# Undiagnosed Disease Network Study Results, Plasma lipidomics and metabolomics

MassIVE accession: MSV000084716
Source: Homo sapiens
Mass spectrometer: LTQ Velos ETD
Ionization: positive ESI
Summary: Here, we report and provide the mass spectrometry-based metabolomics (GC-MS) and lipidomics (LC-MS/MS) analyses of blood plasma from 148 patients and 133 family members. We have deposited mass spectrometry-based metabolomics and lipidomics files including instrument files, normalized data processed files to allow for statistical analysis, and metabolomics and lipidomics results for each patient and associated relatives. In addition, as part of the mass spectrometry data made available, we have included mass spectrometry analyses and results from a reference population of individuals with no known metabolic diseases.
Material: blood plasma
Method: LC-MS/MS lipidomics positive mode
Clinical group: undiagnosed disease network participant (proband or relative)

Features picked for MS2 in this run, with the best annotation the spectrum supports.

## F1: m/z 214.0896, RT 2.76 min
151.099=100.0 "C9H13NO+•"
214.090=20.2 "precursor"
136.076=9.6 "C8H10NO+ loss of C2H6OS"
Assignment: Likely formula C10H15NO2S ([M+H]+, ion C10H16NO2S+). Likely class: Pyridines and derivatives. Estimated probability 0.96.
Structure candidates for C10H15NO2S [M+H]+, most likely first: 4-methoxy-3,5-dimethyl-2-(methylsulfinylmethyl)pyridine, COc1c(C)cnc(CS(C)=O)c1C, p=15% | something else, p=85%

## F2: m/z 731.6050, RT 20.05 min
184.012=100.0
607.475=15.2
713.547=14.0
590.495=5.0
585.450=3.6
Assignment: Ion formula C41H84N2O6P+; adduct and structure open. Estimated probability 0.93.

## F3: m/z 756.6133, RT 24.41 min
147.081=100.0 "C10H11O+"
459.347=60.7 "C29H47O4+"
483.347=52.8 "C31H47O4+"
575.504=51.9 "C37H67O4+ loss of C10H15NO2"
91.054=10.4 "C7H7+"
129.070=8.9 "C10H9+"
263.237=7.7 "C18H31O+"
95.085=7.7 "C7H11+"
109.101=6.2 "C8H13+"
239.237=5.3 "C16H31O+"
123.117=4.7 "C9H15+"
313.274=4.4 "C19H37O3+"
337.273=2.5
245.226=2.4
119.086=2.2
Assignment: Likely formula C47H78O6 ([M+NH4]+, ion C47H82NO6+). Likely class: Glycerolipids. Estimated probability 0.96.
Structure candidates for C47H78O6 [M+NH4]+, most likely first: CCCCCC=CCC=CCCCCCCCC(=O)OCC(COC(=O)CCCc1ccccc1)OC(=O)CCCCCCCCCCCCCCC (in silico), p=8% | CCCCCC=CCC=CCCCCCCCC(=O)OC(COC(=O)CCCCCCCCCCCCCCC)COC(=O)CCCc1ccccc1 (in silico), p=5% | something else, p=87%

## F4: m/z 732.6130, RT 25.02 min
459.347=100.0 "C29H47O4+"
147.081=81.2 "C10H11O+"
551.504=49.5 "C35H67O4+ loss of C10H15NO2"
239.237=10.1 "C16H31O+"
91.054=7.9 "C7H7+"
129.070=7.0 "C10H9+"
95.085=5.7 "C7H11+"
313.274=5.0 "C19H37O3+"
109.101=4.8 "C8H13+"
123.117=3.7
137.132=2.1
97.101=2.0
Assignment: Likely formula C45H78O6 ([M+NH4]+, ion C45H82NO6+). Likely class: Glycerolipids. Estimated probability 0.98.
Structure candidates for C45H78O6 [M+NH4]+, most likely first: CCCCCCCCCCCCCCCC(=O)OCC(COC(=O)CCCc1ccccc1)OC(=O)CCCCCCCCCCCCCCC (in silico), p=11% | CCCCCCCCCCCCCCCC(=O)OCC(COC(=O)CCCCCCCCCCCCCCC)OC(=O)CCCc1ccccc1 (in silico), p=8% | something else, p=81%

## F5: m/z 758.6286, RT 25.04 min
147.081=100.0 "C10H11O+"
577.519=66.1 "C37H69O4+ loss of C10H15NO2"
485.363=65.4 "C31H49O4+"
459.347=64.2 "C29H47O4+"
184.073=10.6 "C9H12O4+•"
129.070=9.8 "C10H9+"
265.253=9.7 "C18H33O+"
91.054=9.5 "C7H7+"
95.085=7.7 "C7H11+"
239.237=6.0 "C16H31O+"
109.101=5.3 "C8H13+"
313.273=3.7
123.117=3.7
97.101=3.5
135.117=3.4
339.290=3.2
121.101=3.0
457.332=2.8
Assignment: Likely formula C47H80O6 ([M+NH4]+, ion C47H84NO6+). Estimated probability 0.99.
Structure candidates for C47H80O6 [M+NH4]+, most likely first: CCCCCCCCC=CCCCCCCCC(=O)OC(COC(=O)CCCCCCCCCCCCCCC)COC(=O)CCCc1ccccc1 (in silico), p=5% | CCCCCCCCC=CCCCCCCCC(=O)OCC(COC(=O)CCCCCCCCCCCCCCC)OC(=O)CCCc1ccccc1 (in silico), p=4% | CCCCCCCCC=CCCCCCCCC(=O)OCC(COC(=O)CCCc1ccccc1)OC(=O)CCCCCCCCCCCCCCC (in silico), p=4% | something else, p=87%

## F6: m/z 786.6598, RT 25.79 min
147.081=100.0 "C10H11O+"
487.378=49.0 "C31H51O4+"
485.363=45.7 "C31H49O4+"
605.551=45.5 "C39H73O4+ loss of C10H15NO2"
184.073=27.1 "C9H12O4+•"
91.054=11.3 "C7H7+"
129.070=11.0 "C10H9+"
95.085=8.2 "C7H11+"
265.253=7.6 "C18H33O+"
109.101=5.6 "C8H13+"
97.101=5.1 "C7H13+"
267.268=4.1 "C18H35O+"
121.101=3.6
341.305=3.3
135.117=3.3
339.289=3.3
123.117=3.2
111.117=2.7
Assignment: Likely formula C49H84O6 ([M+NH4]+, ion C49H88NO6+). Likely class: Glycerolipids. Estimated probability 0.99.
Structure candidates for C49H84O6 [M+NH4]+, most likely first: CCCCCCCCC=CCCCCCCCC(=O)OC(COC(=O)CCCCCCCCCCCCCCCCC)COC(=O)CCCc1ccccc1 (in silico), p=13% | CCCCCCCCC=CCCCCCCCC(=O)OCC(COC(=O)CCCCCCCCCCCCCCCCC)OC(=O)CCCc1ccccc1 (in silico), p=3% | something else, p=84%

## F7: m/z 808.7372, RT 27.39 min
535.474=100.0 "C34H63O4+"
549.473=77.4 "C34H63NO4+•"
509.441=70.8
563.491=64.0 "C35H65NO4+•"
537.458=58.0
523.457=44.3
521.451=13.8
791.714=13.4 "C50H95O6+ loss of NH3"
577.507=10.2 "C36H67NO4+•"
551.509=7.6
591.518=5.5
565.602=2.7
507.491=2.1
Assignment: Ion formula C50H98NO6+; adduct and structure open. Likely class: Glycerolipids. Estimated probability 1.00.
